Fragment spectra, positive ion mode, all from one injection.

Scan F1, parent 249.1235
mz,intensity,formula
81.0336,1,
83.0493,1,
97.0288,1,
97.0647,1,
111.0440,2,
125.0593,1,
127.0389,1,
127.0755,7,C7H11O2+
132.0810,1,
139.0391,2,
143.0724,1,
144.0809,7,C10H10N+
146.0966,1,
154.0861,1,
158.0966,11,C11H12N+ (loss of C2H5NO3)
160.0757,2,C10H10NO+ (loss of C3H7NO2)
170.0967,2,C12H12N+ (loss of CH5NO3)
171.0651,1,
172.0994,10,C11H12N2+•
176.1069,1,
187.1232,44,C12H15N2+ (loss of CH2O3)
199.0599,1,
202.0863,9,C12H12NO2+ (loss of CH5NO)
203.1193,2,
204.1024,1,
204.1220,1,
205.1336,2,
213.1024,8,C13H13N2O+ (loss of 2 H2O)
216.0895,1,
217.0695,1,
231.0757,1,
231.1132,23,C13H15N2O2+ (loss of H2O)
231.1500,1,
232.0961,1,
232.1337,3,
249.1239,100,C13H17N2O3+ precursor
Assignment: Likely formula C13H16N2O3 ([M+H]+, ion C13H17N2O3+). tR 1.5 min.

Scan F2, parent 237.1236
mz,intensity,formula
81.0337,2,C5H5O+
85.0286,4,C4H5O2+
87.0441,2,C4H7O2+
97.0284,2,C5H5O2+
97.0650,2,C6H9O+
99.0442,4,C5H7O2+
101.0598,2,C5H9O2+
111.0441,2,C6H7O2+
115.0755,3,C6H11O2+
120.0809,2,C8H10N+
127.0392,7,C6H7O3+
136.0757,2,C8H10NO+
138.0548,2,C7H8NO2+ (loss of C5H9NO)
145.0500,2,
146.0603,3,C9H8NO+ (loss of C3H9NO2)
149.0961,2,C10H13O+ (loss of C2H4N2O2)
150.0911,1,C9H12NO+ (loss of C3H5NO2)
155.0337,1,
162.0916,2,C10H12NO+ (loss of C2H5NO2)
164.0704,2,C9H10NO2+ (loss of C3H7NO)
169.0501,2,
175.1234,2,C11H15N2+ (loss of CH2O3)
176.1073,2,C11H14NO+ (loss of CH3NO2)
177.0657,2,C9H9N2O2+ (loss of C3H8O)
177.1032,3,C10H13N2O+ (loss of C2H4O2)
187.0603,2,
191.0813,2,C10H11N2O2+ (loss of C2H6O)
191.1183,6,C11H15N2O+ (loss of CH2O2)
192.1022,4,C11H14NO2+ (loss of CH3NO)
193.1346,1,C11H17N2O+ (loss of CO2)
205.0977,2,C11H13N2O2+ (loss of CH4O)
219.0782,3,
219.1137,18,C12H15N2O2+ (loss of H2O)
219.1495,2,
220.0967,5,C12H14NO3+ (loss of NH3)
237.1243,100,C12H17N2O3+ precursor
Assignment: Ion formula C12H17N2O3+; adduct and structure open. tR 1.6 min.

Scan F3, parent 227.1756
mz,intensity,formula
83.0493,1,
83.0857,3,
84.0450,1,
93.0700,2,
100.1122,100,C6H14N+
107.0856,1,
116.0709,1,
117.1386,1,
121.0651,1,
121.1012,2,
123.0804,1,
125.0600,2,
126.0912,1,
128.0709,2,
130.0867,3,
131.0852,1,
139.0765,1,
139.0866,2,
140.0711,1,
149.0965,2,
163.1117,1,
164.0701,1,
166.0860,1,
167.0701,1,
167.0821,2,
167.1069,7,C10H15O2+ (loss of C2H8N2)
168.0658,3,
182.0821,3,
191.1062,1,
192.0650,2,
209.0938,4,
209.1316,1,
209.1651,35,C12H21N2O+ (loss of H2O)
210.0756,1,
210.1130,2,
227.1756,50,C12H23N2O2+ precursor
Assignment: Ion formula C12H23N2O2+; adduct and structure open. tR 1.6 min.

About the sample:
Source given for the study: Ocean Environmental Samples
Mass spectrometer: Q Exactive
Study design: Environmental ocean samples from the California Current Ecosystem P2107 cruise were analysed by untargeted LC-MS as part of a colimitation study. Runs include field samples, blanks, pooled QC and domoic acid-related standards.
Method: Q Exactive
Project: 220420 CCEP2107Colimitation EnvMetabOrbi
